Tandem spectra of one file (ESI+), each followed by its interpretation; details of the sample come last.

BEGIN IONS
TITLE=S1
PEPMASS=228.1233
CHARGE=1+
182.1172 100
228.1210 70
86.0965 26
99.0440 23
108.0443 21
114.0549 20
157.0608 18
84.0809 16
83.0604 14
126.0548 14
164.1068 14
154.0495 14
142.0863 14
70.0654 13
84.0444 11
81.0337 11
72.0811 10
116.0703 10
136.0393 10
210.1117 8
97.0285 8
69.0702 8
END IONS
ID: Unassigned. RT 25 s.

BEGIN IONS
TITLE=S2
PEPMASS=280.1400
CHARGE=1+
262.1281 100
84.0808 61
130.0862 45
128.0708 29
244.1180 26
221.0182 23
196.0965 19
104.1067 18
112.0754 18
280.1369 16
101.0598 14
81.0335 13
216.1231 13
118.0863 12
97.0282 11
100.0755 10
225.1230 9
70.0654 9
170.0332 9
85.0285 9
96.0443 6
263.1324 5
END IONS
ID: Ion C11H22NO7+, likely [M+H]+ of C11H21NO7; structure open. Confidence 0.96. RT 25 s.
Chance of each structure for C11H21NO7 [M+H]+: O=C(O)CCCCNCC(=O)C(O)C(O)C(O)CO, p=0.08 | CC(C)C(NC(C=O)C(O)C(O)C(O)CO)C(=O)O, p=0.05 | CC(C)C(NCC(=O)C(O)C(O)C(O)CO)C(=O)O, p=0.03 | other, p=0.84
Peak assignments: 280.1369 C11H22NO7+ precursor | 262.1281 C11H20NO6+ (loss of H2O) | 244.1180 C11H18NO5+ (loss of 2 H2O) | 216.1231 C10H18NO4+ (loss of CH2O2 + H2O) | 196.0965 C10H14NO3+ (loss of CH8O4) | 130.0862 C6H12NO2+ (loss of C5H10O5) | 128.0708 C6H10NO2+ (loss of C5H12O5) | 118.0863 C5H12NO2+ (loss of C6H10O5) | 112.0754 C6H10NO+ (loss of C5H12O6) | 104.1067 C5H14NO+ (loss of C6H8O6) | 101.0598 C5H9O2+ (loss of C6H13NO5) | 100.0755 C5H10NO+ (loss of C6H12O6) | 97.0282 C5H5O2+ (loss of C6H17NO5) | 96.0443 C5H6NO+ (loss of C6H16O6) | 85.0285 C4H5O2+ (loss of C7H17NO5) | 84.0808 C5H10N+ (loss of C6H12O7) | 81.0335 C5H5O+ (loss of C6H17NO6) | 70.0654 C4H8N+

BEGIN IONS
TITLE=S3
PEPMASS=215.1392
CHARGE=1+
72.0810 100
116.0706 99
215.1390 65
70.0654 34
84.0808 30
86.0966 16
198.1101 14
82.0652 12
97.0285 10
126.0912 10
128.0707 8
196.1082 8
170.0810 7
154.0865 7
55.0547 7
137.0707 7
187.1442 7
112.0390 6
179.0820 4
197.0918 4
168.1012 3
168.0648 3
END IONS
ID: Tentative: Valylproline (C10H18N2O3, [M+H]+), CC(C)C(N)C(=O)N1CCCC1C(=O)O, or a close isomer. Class: Carboxylic acids and derivatives. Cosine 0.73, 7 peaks. RT 25 s.
Peak assignments: 215.1390 C10H19N2O3+ precursor | 170.0810 C8H12NO3+ (loss of C2H7N) | 116.0706 C5H10NO2+ (loss of C5H9NO) | 86.0966 C5H12N+ (loss of C5H7NO3) | 84.0808 C5H10N+ (loss of C5H9NO3) | 72.0810 C4H10N+ (loss of C6H9NO3) | 70.0654 C4H8N+ (loss of C6H11NO3) | 55.0547 C4H7+ (loss of C6H12N2O3)

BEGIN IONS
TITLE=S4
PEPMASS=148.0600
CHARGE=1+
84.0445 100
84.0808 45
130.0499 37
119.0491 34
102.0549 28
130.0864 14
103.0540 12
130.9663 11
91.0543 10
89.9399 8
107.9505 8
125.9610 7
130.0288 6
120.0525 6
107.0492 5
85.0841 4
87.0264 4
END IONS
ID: glutamic acid, NC(CCC(=O)O)C(=O)O; C5H9NO4, [M+H]+. No standard was run. Class: Carboxylic acids and derivatives. Confidence 0.91. RT 28 s.
Chance of each structure for C5H9NO4 [M+H]+: glutamic acid, NC(CCC(=O)O)C(=O)O, p=0.91 | other, p=0.09
Peak assignments: 130.0499 C5H8NO3+ (loss of H2O) | 102.0549 C4H8NO2+ (loss of CH2O2) | 84.0445 C4H6NO+ (loss of CH2O2 + H2O)

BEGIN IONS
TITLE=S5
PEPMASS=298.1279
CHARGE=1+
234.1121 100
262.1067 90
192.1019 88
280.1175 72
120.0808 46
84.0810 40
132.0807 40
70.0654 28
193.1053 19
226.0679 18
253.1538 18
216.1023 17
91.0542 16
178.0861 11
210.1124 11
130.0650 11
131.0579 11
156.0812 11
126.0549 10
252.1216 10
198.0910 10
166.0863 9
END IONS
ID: Ion C14H20NO6+, likely [M+H]+ of C14H19NO6; structure open. Class: Carboxylic acids and derivatives. Confidence 0.90. RT 32 s.
Chance of each structure for C14H19NO6 [M+H]+: O=C(O)C(Cc1ccccc1)NCC(=O)C(O)C(O)CO, p=0.22 | O=C(O)C(Cc1ccccc1)NCC1(O)OCC(O)C1O, p=0.18 | O=CC(NC(Cc1ccccc1)C(=O)O)C(O)C(O)CO (in silico), p=0.03 | other, p=0.57
Peak assignments: 280.1175 C14H18NO5+ (loss of H2O) | 262.1067 C14H16NO4+ (loss of 2 H2O) | 234.1121 C13H16NO3+ (loss of CH2O2 + H2O) | 216.1023 C13H14NO2+ (loss of CH6O4) | 210.1124 C11H16NO3+ (loss of C3H4O3) | 198.0910 C13H12NO+ (loss of CH8O5) | 192.1019 C11H14NO2+ (loss of C3H6O4) | 178.0861 C10H12NO2+ (loss of C4H8O4) | 166.0863 C9H12NO2+ (loss of C5H8O4) | 156.0812 C11H10N+ (loss of C3H10O6) | 132.0807 C9H10N+ (loss of C5H10O6) | 130.0650 C9H8N+ (loss of C5H12O6) | 126.0549 C6H8NO2+ (loss of C8H12O4) | 120.0808 C8H10N+ (loss of C6H10O6) | 91.0542 C7H7+ | 84.0810 C5H10N+ | 70.0654 C4H8N+

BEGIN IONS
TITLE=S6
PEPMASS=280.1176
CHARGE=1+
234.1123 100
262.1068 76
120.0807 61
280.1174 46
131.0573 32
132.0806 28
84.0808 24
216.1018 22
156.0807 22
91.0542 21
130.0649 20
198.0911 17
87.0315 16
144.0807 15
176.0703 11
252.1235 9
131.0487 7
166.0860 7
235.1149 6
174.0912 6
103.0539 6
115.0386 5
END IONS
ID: Composition C14H18NO5+; not identified further. Class: Carboxylic acids and derivatives. Confidence 0.99. RT 33 s.
Peak assignments: 280.1174 C14H18NO5+ precursor | 262.1068 C14H16NO4+ (loss of H2O) | 252.1235 C13H18NO4+ (loss of CO) | 234.1123 C13H16NO3+ (loss of CH2O2) | 216.1018 C13H14NO2+ (loss of CH2O2 + H2O) | 198.0911 C13H12NO+ (loss of CH6O4) | 176.0703 C10H10NO2+ (loss of C4H8O3) | 174.0912 C11H12NO+ (loss of C3H6O4) | 166.0860 C9H12NO2+ (loss of C5H6O3) | 156.0807 C11H10N+ (loss of C3H8O5) | 144.0807 C10H10N+ (loss of C4H8O5) | 132.0806 C9H10N+ (loss of C5H8O5) | 131.0487 C9H7O+ (loss of C5H11NO4) | 130.0649 C9H8N+ (loss of C5H10O5) | 120.0807 C8H10N+ (loss of C6H8O5) | 115.0386 C5H7O3+ (loss of C9H11NO2) | 103.0539 C8H7+ (loss of C6H11NO5) | 91.0542 C7H7+ (loss of C7H11NO5) | 84.0808 C5H10N+ (loss of C9H8O5)

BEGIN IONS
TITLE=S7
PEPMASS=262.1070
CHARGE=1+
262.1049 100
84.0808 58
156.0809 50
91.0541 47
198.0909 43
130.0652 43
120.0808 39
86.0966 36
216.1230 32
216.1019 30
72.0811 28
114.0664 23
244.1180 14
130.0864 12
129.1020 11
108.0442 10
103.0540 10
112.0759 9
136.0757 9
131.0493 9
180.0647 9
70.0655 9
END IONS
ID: Unknown. RT 33 s.

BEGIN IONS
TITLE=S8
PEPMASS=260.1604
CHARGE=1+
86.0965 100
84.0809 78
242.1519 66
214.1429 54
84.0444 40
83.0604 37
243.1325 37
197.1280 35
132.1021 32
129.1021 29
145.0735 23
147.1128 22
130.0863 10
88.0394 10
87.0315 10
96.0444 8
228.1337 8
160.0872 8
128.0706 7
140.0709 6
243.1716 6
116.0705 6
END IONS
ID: Ion C11H22N3O4+, likely [M+H]+ of C11H21N3O4; structure open. Class: Carboxylic acids and derivatives. Confidence 0.98. RT 34 s.
Peak assignments: 228.1337 C10H18N3O3+ (loss of CH4O) | 197.1280 C10H17N2O2+ (loss of CH5NO2) | 160.0872 C9H10N3+ (loss of C2H12O4) | 147.1128 C6H15N2O2+ (loss of C5H7NO2) | 140.0709 C7H10NO2+ (loss of C4H12N2O2) | 132.1021 C6H14NO2+ (loss of C5H8N2O2) | 130.0863 C6H12NO2+ (loss of C5H10N2O2) | 129.1021 C6H13N2O+ (loss of C5H9NO3) | 128.0706 C6H10NO2+ (loss of C5H12N2O2) | 116.0705 C5H10NO2+ (loss of C6H12N2O2) | 96.0444 C5H6NO+ (loss of C6H16N2O3) | 88.0394 C3H6NO2+ (loss of C8H16N2O2) | 86.0965 C5H12N+ (loss of C6H10N2O4) | 84.0809 C5H10N+ (loss of C6H12N2O4) | 84.0444 C4H6NO+ (loss of C7H16N2O3) | 83.0604 C4H7N2+ (loss of C7H15NO4)

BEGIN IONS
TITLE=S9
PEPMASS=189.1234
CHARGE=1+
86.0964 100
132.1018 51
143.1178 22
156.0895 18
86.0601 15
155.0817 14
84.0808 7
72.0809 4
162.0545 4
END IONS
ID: Ion C8H17N2O3+, likely [M+H]+ of C8H16N2O3; structure open. Class: Carboxylic acids and derivatives. Confidence 0.96. RT 36 s.
Chance of each structure for C8H16N2O3 [M+H]+: Gly-Ile, CCC(C)C(NC(=O)CN)C(=O)O, p=0.15 | Gly-Leu, CC(C)CC(NC(=O)CN)C(=O)O, p=0.12 | other, p=0.73
Peak assignments: 155.0817 C7H11N2O2+ (loss of CH6O) | 143.1178 C7H15N2O+ (loss of CH2O2) | 132.1018 C6H14NO2+ (loss of C2H3NO) | 86.0964 C5H12N+ (loss of C3H5NO3) | 86.0601 C4H8NO+ (loss of C4H9NO2) | 84.0808 C5H10N+ (loss of C3H7NO3) | 72.0809 C4H10N+ (loss of C4H7NO3)

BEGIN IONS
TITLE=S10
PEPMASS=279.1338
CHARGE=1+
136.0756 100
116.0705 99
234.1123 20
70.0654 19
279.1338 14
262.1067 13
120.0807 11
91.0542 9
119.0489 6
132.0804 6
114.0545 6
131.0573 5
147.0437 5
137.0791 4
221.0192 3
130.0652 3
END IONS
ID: Putatively tyrosyl-proline (C14H18N2O4, [M+H]+): NC(Cc1ccc(O)cc1)C(=O)N1CCCC1C(=O)O. Belongs to Organic acids and derivatives / Carboxylic acids and derivatives. RT 37 s.
Peak assignments: 279.1338 C14H19N2O4+ precursor | 262.1067 C14H16NO4+ (loss of NH3) | 234.1123 C13H16NO3+ (loss of CH3NO) | 147.0437 C9H7O2+ (loss of C5H12N2O2) | 136.0756 C8H10NO+ tyrosine immonium | 132.0804 C9H10N+ (loss of C5H9NO4) | 130.0652 C9H8N+ (loss of C5H11NO4) | 120.0807 C8H10N+ phenylalanine immonium | 119.0489 C8H7O+ (loss of C6H12N2O3) | 116.0705 C5H10NO2+ from *N1CCCC1C(=O)O | 114.0545 C5H8NO2+ from *N1CCCC1C(=O)O | 91.0542 C7H7+ benzyl/tropylium | 70.0654 C4H8N+ pyrrolinium (proline/pyrrolidine immonium)

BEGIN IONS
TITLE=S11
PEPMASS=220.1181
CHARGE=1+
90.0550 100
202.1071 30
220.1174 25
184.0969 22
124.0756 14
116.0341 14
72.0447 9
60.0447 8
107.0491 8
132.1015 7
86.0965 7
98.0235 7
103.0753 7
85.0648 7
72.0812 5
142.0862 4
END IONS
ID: C9H17NO5, seen as [M+H]+. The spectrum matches pantothenic acid, CC(C)(CO)C(O)C(O)=NCCC(=O)O (MSI level 2). Stereochemistry is not determined. Belongs to Organooxygen compounds. RT 38 s.
Peak assignments: 220.1174 C9H18NO5+ precursor | 202.1071 C9H16NO4+ (loss of H2O) | 184.0969 C9H14NO3+ (loss of 2 H2O) | 142.0862 C7H12NO2+ (loss of C2H6O3) | 124.0756 C7H10NO+ (loss of C2H8O4) | 116.0341 C4H6NO3+ from *C(O)=NCCC(=O)O | 103.0753 C5H11O2+ from *C(O)C(C)(C)CO | 98.0235 C4H4NO2+ (loss of C5H14O3) | 90.0550 C3H8NO2+ (loss of C6H10O3) | 86.0965 C5H12N+ (loss of C4H6O5) | 85.0648 C5H9O+ (loss of C4H9NO4) | 72.0447 C3H6NO+ (loss of C6H12O4)

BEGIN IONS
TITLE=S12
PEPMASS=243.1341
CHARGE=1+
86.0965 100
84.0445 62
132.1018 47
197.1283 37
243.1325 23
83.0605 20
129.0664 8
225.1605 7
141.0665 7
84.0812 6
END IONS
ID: Composition C11H19N2O4+; not identified further. Class: Carboxylic acids and derivatives. Confidence 1.00. RT 39 s.
Peak assignments: 243.1325 C11H19N2O4+ precursor | 197.1283 C10H17N2O2+ (loss of CH2O2) | 141.0665 C6H9N2O2+ (loss of C5H10O2) | 132.1018 C6H14NO2+ (loss of C5H5NO2) | 129.0664 C5H9N2O2+ (loss of C6H10O2) | 86.0965 C5H12N+ (loss of C6H7NO4) | 84.0812 C5H10N+ (loss of C6H9NO4) | 84.0445 C4H6NO+ (loss of C7H13NO3) | 83.0605 C4H7N2+ (loss of C7H12O4)

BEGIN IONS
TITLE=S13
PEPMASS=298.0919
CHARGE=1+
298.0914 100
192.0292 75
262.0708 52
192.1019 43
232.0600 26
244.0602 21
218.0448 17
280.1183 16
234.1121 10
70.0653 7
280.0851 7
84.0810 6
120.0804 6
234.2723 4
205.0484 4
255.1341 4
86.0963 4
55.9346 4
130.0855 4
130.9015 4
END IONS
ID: Ion C13H16NO7+, likely [M+H]+ of C13H15NO7; structure open. Confidence 0.85. RT 39 s.
Peak assignments: 298.0914 C13H16NO7+ precursor | 262.0708 C13H12NO5+ (loss of 2 H2O) | 244.0602 C13H10NO4+ (loss of 3 H2O) | 232.0600 C12H10NO4+ (loss of CH6O3) | 218.0448 C11H8NO4+ (loss of C2H8O3) | 192.1019 C11H14NO2+ (loss of C2H2O5) | 192.0292 C9H6NO4+ (loss of C4H10O3) | 130.0855 C6H12NO2+ (loss of C7H4O5) | 120.0804 C8H10N+ (loss of C5H6O7) | 86.0963 C5H12N+ | 84.0810 C5H10N+ | 70.0653 C4H8N+

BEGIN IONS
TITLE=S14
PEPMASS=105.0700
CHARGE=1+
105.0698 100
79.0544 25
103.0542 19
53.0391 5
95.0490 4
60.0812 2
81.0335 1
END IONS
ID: Composition C8H9+; not identified further. Possibly formed in the source. Confidence 1.00. RT 41 s.
Peak assignments: 105.0698 C8H9+ precursor | 79.0544 C6H7+ (loss of C2H2) | 53.0391 C4H5+ (loss of C4H4)

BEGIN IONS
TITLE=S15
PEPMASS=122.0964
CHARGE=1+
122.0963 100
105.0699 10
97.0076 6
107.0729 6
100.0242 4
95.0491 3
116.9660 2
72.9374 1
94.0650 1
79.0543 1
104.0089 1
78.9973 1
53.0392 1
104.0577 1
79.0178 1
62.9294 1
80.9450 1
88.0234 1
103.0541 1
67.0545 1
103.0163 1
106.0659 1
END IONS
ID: Composition C8H12N+; not identified further. Class: Benzene and substituted derivatives. Possibly formed in the source. Confidence 1.00. RT 41 s.
Peak assignments: 122.0963 C8H12N+ precursor | 107.0729 C7H9N+• | 106.0659 C7H8N+ (loss of CH4) | 105.0699 C8H9+ (loss of NH3) | 94.0650 C6H8N+ (loss of C2H4) | 79.0543 C6H7+ (loss of C2H5N) | 67.0545 C5H7+ (loss of C3H5N) | 53.0392 C4H5+ (loss of C4H7N)

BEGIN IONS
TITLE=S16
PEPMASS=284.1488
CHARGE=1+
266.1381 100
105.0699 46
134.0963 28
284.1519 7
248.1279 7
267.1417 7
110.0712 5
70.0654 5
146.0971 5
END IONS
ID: Ion C14H22NO5+, likely [M+H]+ of C14H21NO5; structure open. Confidence 0.98. RT 41 s.
Chance of each structure for C14H21NO5 [M+H]+: 3,4,5,6-tetrahydroxy-2-(2-phenylethylamino)hexanal, O=CC(NCCc1ccccc1)C(O)C(O)C(O)CO, p=0.14 | OCC1OC(O)(CNCCc2ccccc2)C(O)C1O (in silico), p=0.05 | OC1COC(O)(CNCCc2ccccc2)C(O)C1O (in silico), p=0.05 | OCC1(O)OC(CNCCc2ccccc2)C(O)C1O, p=0.03 | other, p=0.73
Peak assignments: 284.1519 C14H22NO5+ precursor | 266.1381 C14H20NO4+ (loss of H2O) | 248.1279 C14H18NO3+ (loss of 2 H2O) | 146.0971 C10H12N+ (loss of C4H10O5) | 134.0963 C9H12N+ (loss of C5H10O5) | 105.0699 C8H9+ (loss of C6H13NO5) | 70.0654 C4H8N+

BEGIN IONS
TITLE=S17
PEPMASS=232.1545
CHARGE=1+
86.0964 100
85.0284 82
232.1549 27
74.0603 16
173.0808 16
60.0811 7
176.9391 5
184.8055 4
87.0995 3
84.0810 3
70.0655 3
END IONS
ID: Level 3: CAR 4:0 | C11H21NO4 | [M+H]+. RT 44 s.
Peak assignments: 232.1549 C11H22NO4+ precursor | 173.0808 C8H13O4+ (loss of C3H9N) | 86.0964 C5H12N+ (loss of C6H10O4) | 85.0284 C4H5O2+ (loss of C7H17NO2) | 74.0603 C3H8NO+ (loss of C8H14O3) | 60.0811 C3H10N+ (loss of C8H12O4)

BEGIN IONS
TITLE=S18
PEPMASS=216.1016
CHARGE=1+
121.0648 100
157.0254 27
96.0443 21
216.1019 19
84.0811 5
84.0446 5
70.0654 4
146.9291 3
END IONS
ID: Ion C13H14NO2+, likely [M+H]+ of C13H13NO2; structure open. Confidence 0.80. RT 44 s.
Peak assignments: 216.1019 C13H14NO2+ precursor | 121.0648 C8H9O+ (loss of C5H5NO) | 96.0443 C5H6NO+ (loss of C8H8O) | 84.0811 C5H10N+ (loss of C8H4O2) | 84.0446 C4H6NO+ (loss of C9H8O)

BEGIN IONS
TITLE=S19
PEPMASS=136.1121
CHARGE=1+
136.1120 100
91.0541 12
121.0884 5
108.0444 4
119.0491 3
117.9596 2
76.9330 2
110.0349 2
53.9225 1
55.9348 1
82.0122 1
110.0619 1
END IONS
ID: Composition C9H14N+; not identified further. Confidence 1.00. RT 47 s.
Peak assignments: 136.1120 C9H14N+ precursor | 121.0884 C8H11N+• | 91.0541 C7H7+ (loss of C2H7N)

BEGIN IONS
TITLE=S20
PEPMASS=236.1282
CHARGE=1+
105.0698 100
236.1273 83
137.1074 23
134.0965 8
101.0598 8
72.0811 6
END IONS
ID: Composition C13H18NO3+; not identified further. Confidence 0.99. RT 50 s.
Peak assignments: 236.1273 C13H18NO3+ precursor | 134.0965 C9H12N+ (loss of C4H6O3) | 105.0698 C8H9+ (loss of C5H9NO3) | 101.0598 C5H9O2+ (loss of C8H9NO) | 72.0811 C4H10N+ (loss of C9H8O3)

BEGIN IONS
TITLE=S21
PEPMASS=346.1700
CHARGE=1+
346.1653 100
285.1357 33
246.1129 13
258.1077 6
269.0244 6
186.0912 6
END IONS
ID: No annotation. RT 55 s.

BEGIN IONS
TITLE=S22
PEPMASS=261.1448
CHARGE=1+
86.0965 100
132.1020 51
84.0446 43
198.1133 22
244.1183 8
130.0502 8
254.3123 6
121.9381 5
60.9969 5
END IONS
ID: Level 2: gamma-Glutamylleucine | C11H20N2O5 | [M+H]+ | OC(=O)C(CC(C)C)N=C(O)CCC(N)C(=O)O Regioisomers cannot be ruled out by MS2. Belongs to Organic acids and derivatives / Carboxylic acids and derivatives. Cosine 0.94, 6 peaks. RT 63 s.
Peak assignments: 244.1183 C11H18NO5+ (loss of NH3) | 198.1133 C10H16NO3+ (loss of CH5NO2) | 132.1020 C6H14NO2+ (loss of C5H7NO3) | 130.0502 C5H8NO3+ (loss of C6H13NO2) | 86.0965 C5H12N+ (loss of C6H9NO5) | 84.0446 C4H6NO+ (loss of C7H15NO4)

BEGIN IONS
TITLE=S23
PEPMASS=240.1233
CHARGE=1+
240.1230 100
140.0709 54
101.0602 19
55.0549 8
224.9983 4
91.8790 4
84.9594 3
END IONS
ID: Composition C12H18NO4+; not identified further. Confidence 0.99. RT 64 s.
Chance of each structure for C12H17NO4 [M+H]+: CCc1c(O)c(=O)ccn1CCCCC(=O)O (in silico), p=0.17 | other, p=0.83
Peak assignments: 240.1230 C12H18NO4+ precursor | 140.0709 C7H10NO2+ (loss of C5H8O2) | 101.0602 C5H9O2+ (loss of C7H9NO2) | 55.0549 C4H7+ (loss of C8H11NO4)

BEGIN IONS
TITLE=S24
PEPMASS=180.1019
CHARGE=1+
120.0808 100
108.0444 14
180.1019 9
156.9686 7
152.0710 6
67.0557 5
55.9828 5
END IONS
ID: Ion C10H14NO2+, likely [M+H]+ of C10H13NO2; structure open. Confidence 0.93. RT 81 s.
Chance of each structure for C10H13NO2 [M+H]+: N-[4-(2-hydroxyethyl)phenyl]acetamide, CC(=O)Nc1ccc(CCO)cc1, p=0.06 | Methyl l-phenylalaninate, COC(=O)C(N)Cc1ccccc1, p=0.04 | other, p=0.90
Peak assignments: 180.1019 C10H14NO2+ precursor | 152.0710 C8H10NO2+ (loss of C2H4) | 120.0808 C8H10N+ (loss of C2H4O2) | 108.0444 C6H6NO+ (loss of C4H8O)

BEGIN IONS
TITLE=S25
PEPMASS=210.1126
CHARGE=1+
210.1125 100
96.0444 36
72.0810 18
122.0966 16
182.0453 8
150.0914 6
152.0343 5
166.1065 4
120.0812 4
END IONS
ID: Composition C11H16NO3+; not identified further. Confidence 0.98. RT 84 s.
Peak assignments: 210.1125 C11H16NO3+ precursor | 152.0343 C7H6NO3+ (loss of C4H10) | 150.0914 C9H12NO+ (loss of C2H4O2) | 122.0966 C8H12N+ (loss of C3H4O3) | 120.0812 C8H10N+ (loss of C3H6O3) | 96.0444 C5H6NO+ (loss of C6H10O2) | 72.0810 C4H10N+ (loss of C7H6O3)

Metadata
Source: Rattus
MS platform: Q Exactive
Preparation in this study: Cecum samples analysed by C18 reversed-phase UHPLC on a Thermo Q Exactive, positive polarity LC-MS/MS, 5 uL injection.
Material: cecum
Method: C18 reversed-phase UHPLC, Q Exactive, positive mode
Project: SEED - Rat Cecum
Keywords: SEED, CMI, rat, cecum
